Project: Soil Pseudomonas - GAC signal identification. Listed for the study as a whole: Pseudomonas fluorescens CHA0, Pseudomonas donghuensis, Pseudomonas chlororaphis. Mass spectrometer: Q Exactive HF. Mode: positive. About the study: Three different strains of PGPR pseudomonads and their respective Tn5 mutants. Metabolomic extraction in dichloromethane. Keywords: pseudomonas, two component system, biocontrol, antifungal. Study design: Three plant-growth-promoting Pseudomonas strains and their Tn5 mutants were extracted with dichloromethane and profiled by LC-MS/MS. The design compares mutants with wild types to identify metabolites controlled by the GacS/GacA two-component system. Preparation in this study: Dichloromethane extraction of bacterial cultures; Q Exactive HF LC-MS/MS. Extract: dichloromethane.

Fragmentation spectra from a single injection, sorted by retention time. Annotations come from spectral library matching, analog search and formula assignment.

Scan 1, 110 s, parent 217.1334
[70.0657,779] (C4H8N+)
[105.0701,90] (C8H9+)
[120.0809,247] (C8H10N+ loss of C5H7NO)
[148.0755,77] (C9H10NO+ loss of C4H7N)
[172.1119,999] (C12H14N+ loss of CH3NO)
[189.1386,56] (C12H17N2+ loss of CO)
[217.1334,373] (C13H17N2O+ (precursor))
Identity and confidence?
The ion is C13H17N2O+.

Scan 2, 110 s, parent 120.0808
[91.0545,75] (C7H7+ loss of CH3N)
[92.0580,133]
[93.0703,119] (C7H9+ loss of HCN)
[95.0494,25]
[103.0545,479] (C8H7+ loss of NH3)
[114.9711,25]
[120.0809,999] (C8H10N+ (precursor))
Identity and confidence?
The ion is C8H10N+.

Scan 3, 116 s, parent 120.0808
[91.0546,90] (C7H7+ loss of CH3N)
[92.0505,62] (C6H6N+ loss of C2H4)
[92.0579,100]
[93.0702,129] (C7H9+ loss of HCN)
[103.0545,464] (C8H7+ loss of NH3)
[114.9710,19]
[120.0808,999] (C8H10N+ (precursor))
Identity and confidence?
The ion is C8H10N+. Class: Organonitrogen compounds.

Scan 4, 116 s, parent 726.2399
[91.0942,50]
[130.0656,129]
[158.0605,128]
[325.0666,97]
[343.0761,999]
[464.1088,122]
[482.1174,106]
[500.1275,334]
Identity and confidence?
Unknown.

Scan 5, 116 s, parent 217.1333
[70.0657,745] (C4H8N+)
[105.0701,101] (C8H9+)
[120.0809,218] (C8H10N+ loss of C5H7NO)
[148.0756,73] (C9H10NO+ loss of C4H7N)
[172.1119,999] (C12H14N+ loss of CH3NO)
[189.1384,59] (C12H17N2+ loss of CO)
[217.1333,369] (C13H17N2O+ (precursor))
What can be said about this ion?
The ion is C13H17N2O+. Possibly formed in the source.

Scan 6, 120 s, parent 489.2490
[70.0657,528] (C4H8N+)
[120.0808,258] (C8H10N+)
[154.0735,99]
[172.1109,41]
[217.1327,84]
[221.8514,64]
[245.1280,999] (C14H17N2O2+)
What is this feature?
The ion is C28H33N4O4+. Class: Carboxylic acids and derivatives.

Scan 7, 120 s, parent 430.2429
[81.0703,119] (C6H9+)
[84.0812,101] (C5H10N+)
[99.0444,100] (C5H7O2+)
[102.0919,98] (C5H12NO+)
[115.0388,152] (C5H7O3+)
[123.1168,250] (C9H15+)
[159.0651,330] (C7H11O4+)
[216.0992,41]
[216.1229,999] (C10H18NO4+)
[430.2436,103] (C21H36NO8+ (precursor))
Annotation?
C21H36NO8+; most likely C21H35NO8 as [M+H]+. No structure assigned. Class: Carboxylic acids and derivatives.
Chance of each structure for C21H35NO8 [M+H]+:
- COC(=O)CCC(=O)OCCN1C(C)(C)CC(OC(=O)CCC(=O)OC)CC1(C)C (0.61)
- other (0.39)

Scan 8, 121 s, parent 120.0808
[91.0546,55] (C7H7+ loss of CH3N)
[92.0499,41] (C6H6N+ loss of C2H4)
[92.0579,32]
[93.0702,118] (C7H9+ loss of HCN)
[103.0545,491] (C8H7+ loss of NH3)
[120.0808,999] (C8H10N+ (precursor))
Which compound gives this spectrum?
The ion is C8H10N+. Class: Organonitrogen compounds.

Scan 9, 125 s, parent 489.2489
[70.0657,566] (C4H8N+)
[120.0807,353] (C8H10N+)
[154.0732,109] (C7H10N2O2+•)
[217.1331,98] (C13H17N2O+)
[221.8645,69]
[245.1280,999] (C14H17N2O2+)
Best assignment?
The ion is C28H33N4O4+. Class: Carboxylic acids and derivatives.

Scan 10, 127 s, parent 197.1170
[70.0657,263]
[72.0813,372]
[93.0702,134] (C7H9+)
[98.0603,109]
[105.0701,76] (C8H9+ loss of C3H8O3)
[107.0857,450] (C8H11+ loss of C3H6O3)
[124.1121,66]
[133.1011,434] (C10H13+ loss of CH2O2 + H2O)
[135.1167,514] (C10H15+ loss of CH2O3)
[151.1115,55] (C10H15O+ loss of CH2O2)
[161.0959,313] (C11H13O+ loss of 2 H2O)
[169.1334,148]
[179.1064,999] (C11H15O2+ loss of H2O)
[197.1160,464] (C11H17O3+ (precursor))
What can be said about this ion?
[M+H]+ of Loliolide (C11H16O3); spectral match. CC1(C)CC(O)CC2(C)OC(=O)C=C12

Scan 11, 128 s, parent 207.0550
[179.0602,999] (C12H7N2+ loss of CO)
[197.0706,244]
[207.0545,190] (C13H7N2O+ (precursor))
What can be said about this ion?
C13H8N2O2, seen as [M+H-H2O]+; assigned to phenazine-1-carboxylic acid, O=C(O)c1cccc2nc3ccccc3nc12.
Chance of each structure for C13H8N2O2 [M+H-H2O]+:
- phenazine-1-carboxylic acid, O=C(O)c1cccc2nc3ccccc3nc12 (0.96)
- other (0.04)

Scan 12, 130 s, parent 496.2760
[70.0657,999] (C4H8N+)
[183.0768,62] (C8H11N2O3+)
[183.1491,268] (C10H19N2O+)
[266.1135,213] (C12H16N3O4+)
[351.2023,206] (C17H27N4O4+)
Which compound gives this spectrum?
C23H38N5O7+; most likely C23H37N5O7 as [M+H]+. No structure assigned.
Chance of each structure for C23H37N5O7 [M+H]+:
- CCC(C)C(NC(=O)C1CCCN1C(=O)CNC(=O)C1CCC(=O)N1)C(=O)NC(C(=O)O)C(C)C (in silico) (0.08)
- CC(C)CC(NC(=O)C1CCCN1C(=O)CNC(=O)C1CCC(=O)N1)C(=O)NC(C(=O)O)C(C)C (in silico) (0.06)
- other (0.86)

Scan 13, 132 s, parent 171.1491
[55.0549,91] (C4H7+)
[72.0449,881] (C3H6NO+ loss of C6H13N)
[83.0860,225] (C6H11+ loss of C3H8N2O)
[89.0714,999] (C3H9N2O+ loss of C6H10)
[171.1491,839] (C9H19N2O+ (precursor))
Which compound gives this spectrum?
C9H19N2O+; most likely C9H18N2O as [M+H]+. No structure assigned.
Chance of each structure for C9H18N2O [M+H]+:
- 3-Cyclohexyl-1,1-dimethylurea, CN(C)C(=O)NC1CCCCC1 (0.28)
- other (0.72)

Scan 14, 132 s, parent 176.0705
[55.0183,40] (C3H3O+)
[106.0655,48] (C7H8N+ loss of C3H2O2)
[118.0652,78] (C8H8N+ loss of C2H2O2)
[130.0651,575] (C9H8N+ loss of CH2O2)
[148.0755,999] (C9H10NO+ loss of CO)
[158.0597,54] (C10H8NO+ loss of H2O)
[176.0701,146] (C10H10NO2+ (precursor))
Which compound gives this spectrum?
The ion is C10H10NO2+. This ion alone may not settle the call.

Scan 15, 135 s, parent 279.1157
[84.0447,50] (C4H6NO+)
[91.0547,180] (C7H7+)
[120.0808,43] (C8H10N+)
[175.0862,184] (C10H11N2O+)
[186.0910,85] (C12H12NO+ loss of C2H7NOS)
[203.1178,163] (C12H15N2O+ loss of C2H4OS)
[231.1125,999] (C13H15N2O2+ loss of CH4S)
What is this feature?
C14H19N2O2S+; most likely C14H18N2O2S as [M+H]+. No structure assigned. Class: Carboxylic acids and derivatives.
Chance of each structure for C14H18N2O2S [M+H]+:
- 3-benzyl-6-(2-methylsulfanylethyl)piperazine-2,5-dione, CSCCC1NC(=O)C(Cc2ccccc2)NC1=O (in silico) (0.21)
- other (0.79)

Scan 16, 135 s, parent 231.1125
[59.9057,44]
[84.0446,75] (C4H6NO+)
[91.0546,337] (C7H7+)
[100.9293,45]
[120.0802,58] (C8H10N+)
[130.0648,75] (C9H8N+)
[135.8551,43]
[174.8204,52]
[175.0867,312] (C10H11N2O+ loss of C3H4O)
[186.0910,137] (C12H12NO+ loss of CH3NO)
[203.1171,243]
[225.0410,73]
[231.1125,999] (C13H15N2O2+ (precursor))
Which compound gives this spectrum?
The ion is C13H15N2O2+.
Chance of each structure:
- 3-benzyl-6-(2-hydroxyethyl)piperazine-2,5-dione, O=C1NC(Cc2ccccc2)C(=O)NC1CCO as [M+H-H2O]+ (0.12)
- O=C1NC2CCC(=O)N2C1Cc1ccccc1 as [M+H]+ (0.06)
- other (0.82)

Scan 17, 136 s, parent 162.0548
[91.0547,48] (C7H7+ loss of C2HNO2)
[116.0496,71] (C8H6N+ loss of CH2O2)
[118.0652,999] (C8H8N+ loss of CO2)
[120.0445,105]
[134.0594,44] (C8H8NO+ loss of CO)
[144.0442,190] (C9H6NO+ loss of H2O)
[162.0547,794]
What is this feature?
C9H7NO2, seen as [M+H]+. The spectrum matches Indole-3-carboxylic acid, O=C(O)c1c[nH]c2ccccc12 (MSI level 2). (Indoles and derivatives)

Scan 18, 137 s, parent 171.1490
[55.0549,110] (C4H7+)
[72.0449,870] (C3H6NO+ loss of C6H13N)
[83.0859,260] (C6H11+ loss of C3H8N2O)
[89.0713,999] (C3H9N2O+ loss of C6H10)
[171.1490,915] (C9H19N2O+ (precursor))
Identity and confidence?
C9H19N2O+; most likely C9H18N2O as [M+H]+. No structure assigned.
Chance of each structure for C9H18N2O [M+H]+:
- 3-Cyclohexyl-1,1-dimethylurea, CN(C)C(=O)NC1CCCCC1 (0.28)
- other (0.72)

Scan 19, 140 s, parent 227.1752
[69.0705,44] (C5H9+)
[86.0969,999] (C5H12N+)
[114.0914,129] (C6H12NO+)
[154.1589,125] (C10H20N+ loss of C2H3NO2)
[182.1539,162] (C11H20NO+ loss of CH3NO)
[199.1805,66] (C11H23N2O+ loss of CO)
[227.1753,289] (C12H23N2O2+ (precursor))
What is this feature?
The ion is C12H23N2O2+. Class: Carboxylic acids and derivatives.

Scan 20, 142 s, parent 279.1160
[84.0448,60] (C4H6NO+)
[91.0546,153] (C7H7+)
[120.0809,49] (C8H10N+)
[130.0652,67] (C9H8N+)
[175.0865,157] (C10H11N2O+)
[186.0911,95] (C12H12NO+ loss of C2H7NOS)
[203.1176,160] (C12H15N2O+ loss of C2H4OS)
[231.1125,999] (C13H15N2O2+ loss of CH4S)
Best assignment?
C14H19N2O2S+; most likely C14H18N2O2S as [M+H]+. No structure assigned.
Chance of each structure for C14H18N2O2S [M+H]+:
- 3-benzyl-6-(2-methylsulfanylethyl)piperazine-2,5-dione, CSCCC1NC(=O)C(Cc2ccccc2)NC1=O (in silico) (0.21)
- other (0.79)
